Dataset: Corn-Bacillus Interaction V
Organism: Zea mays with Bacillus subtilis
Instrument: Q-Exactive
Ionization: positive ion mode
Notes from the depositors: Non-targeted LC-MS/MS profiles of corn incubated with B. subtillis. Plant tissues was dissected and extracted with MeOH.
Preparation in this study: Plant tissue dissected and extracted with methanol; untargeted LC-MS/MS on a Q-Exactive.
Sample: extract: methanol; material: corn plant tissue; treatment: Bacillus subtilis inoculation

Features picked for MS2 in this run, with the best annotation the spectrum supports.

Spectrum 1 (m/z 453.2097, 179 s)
109.102/3.01
121.065/2.45
140.068/11.49
291.125/4.82
291.156/100.00 C15H24NaO4+
292.160/16.19
293.172/6.39 C15H26NaO4+
301.057/4.21
413.273/4.14
453.211/35.45 C21H34NaO9+ (precursor)
Likely formula C21H34O9 ([M+Na]+, ion C21H34NaO9+). (p = 0.95)

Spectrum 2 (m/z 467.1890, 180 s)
147.044/4.86 C9H7O2+
261.146/2.91
305.135/100.00 C15H22NaO5+
306.139/18.97
307.141/2.10
467.188/25.20 C21H32NaO10+ (precursor)
Likely formula C21H32O10 ([M+Na]+, ion C21H32NaO10+). (p = 0.98)

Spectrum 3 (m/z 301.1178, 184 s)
210.092/4.15 C14H12NO+ (C2H5NO3 lost)
212.094/3.03
212.108/2.85
213.101/5.44 C13H13N2O+ (C3H4O3 lost)
226.073/4.03
227.118/16.28 C14H15N2O+ (C2H2O3 lost)
228.122/2.76
237.103/2.16
238.086/2.52
240.089/10.00 C14H12N2O2+•
241.097/43.33 C14H13N2O2+ (C2H4O2 lost)
242.101/7.78
255.113/100.00 C15H15N2O2+ (CH2O2 lost)
256.096/6.81 C15H14NO3+ (CH3NO lost)
256.116/17.68
257.128/2.44
283.107/41.75 C16H15N2O3+ (H2O lost)
284.110/8.87
301.118/12.56 C16H17N2O4+ (precursor)
Composition C16H17N2O4+; not identified further. (p = 1.00)

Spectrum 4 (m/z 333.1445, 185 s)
210.091/2.37
212.110/2.28
213.101/2.14
226.072/2.04
227.118/8.98 C14H15N2O+
240.088/4.73
241.097/36.91 C14H13N2O2+ (C3H8O3 lost)
242.100/7.46
255.113/100.00 C15H15N2O2+ (C2H6O3 lost)
256.116/19.80
257.129/4.24 C15H17N2O2+ (C2H4O3 lost)
283.107/64.21 C16H15N2O3+ (CH6O2 lost)
284.110/15.87
301.118/52.59 C16H17N2O4+ (CH4O lost)
302.121/10.68
Likely formula C17H20N2O5 ([M+H]+, ion C17H21N2O5+). (p = 0.96)

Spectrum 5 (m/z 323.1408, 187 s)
91.054/2.46
119.049/7.24 C8H7O+ (*C=Cc1ccc(O)cc1)
130.065/2.46
147.044/100.00 C9H7O2+ coumaroyl acylium
148.047/11.96
159.092/21.02 C10H11N2+
160.076/10.13 C10H10NO+ (*CCc1c[nH]c2ccc(O)cc12)
160.095/2.32
163.039/6.40 C9H7O3+
177.033/2.01
177.102/18.47 C10H13N2O+ (*NCCc1c[nH]c2ccc(O)cc12)
178.106/2.50
323.146/9.64
[M+H]+ of C19H18N2O3: N-(p-Coumaroyl) serotonin, O=C(C=Cc1ccc(O)cc1)NCCc1c[nH]c2ccc(O)cc12. Class: Indoles and derivatives. (p = 0.93).
Candidates for C19H18N2O3 [M+H]+, with the chance of each: N-(p-Coumaroyl) serotonin, O=C(C=Cc1ccc(O)cc1)NCCc1c[nH]c2ccc(O)cc12 (0.93); none of these (0.07)

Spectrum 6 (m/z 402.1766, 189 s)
81.034/6.01 C5H5O+
85.029/10.83 C4H5O2+
97.029/10.63 C5H5O2+
99.044/3.86
101.023/19.85 C4H5O3+
105.070/2.74
109.029/11.95 C6H5O2+
119.034/100.00 C4H7O4+
120.037/4.89
121.065/2.69
127.039/22.52 C6H7O3+
145.050/5.75 C6H9O4+
173.045/6.30 C7H9O5+
202.087/2.31
245.066/8.42 C10H13O7+
263.076/2.77
333.138/2.32
Likely formula C18H24O9 ([M+NH4]+, ion C18H28NO9+). (p = 0.99).
Candidates for C18H24O9 [M+NH4]+, with the chance of each: COC(=O)CC(=O)OCC1OC(OCCc2ccccc2)C(O)C(O)C1O (in silico) (0.19); none of these (0.81)

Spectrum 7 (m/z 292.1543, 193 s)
79.055/4.94 C6H7+
81.071/4.21 C6H9+
91.055/4.57 C7H7+
93.070/6.87 C7H9+
95.086/4.57 C7H11+
97.066/3.58
105.070/6.06 C8H9+
107.086/9.05 C8H11+
109.065/2.51
109.102/3.44
119.087/5.76
121.065/100.00 C8H9O+
121.103/4.04
122.070/9.70
123.118/3.05
125.097/4.00
131.087/3.87
133.103/5.21
140.071/13.00 C7H10NO2+
145.103/3.42
147.119/4.78
149.025/3.37
159.119/3.10
228.102/28.61 C14H14NO2+ (C2H8O2 lost)
229.105/5.76
260.128/32.76 C15H18NO3+ (CH4O lost)
261.135/5.14
275.200/14.65
Likely formula C16H21NO4 ([M+H]+, ion C16H22NO4+). (p = 0.97)

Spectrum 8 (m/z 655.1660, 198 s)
81.034/2.04
85.029/3.30
97.029/2.70
105.071/2.13
107.086/2.09
119.050/5.77 C8H7O+
121.066/2.10
127.040/2.32
140.069/2.25
147.046/11.72
175.039/33.28 C10H7O3+
176.044/2.77
207.065/100.00 C11H11O4+
208.071/11.42
287.055/22.17 C15H11O6+
351.112/4.05
369.123/2.15
Composition C32H31O15+; not identified further. Class: Flavonoids. (p = 1.00)
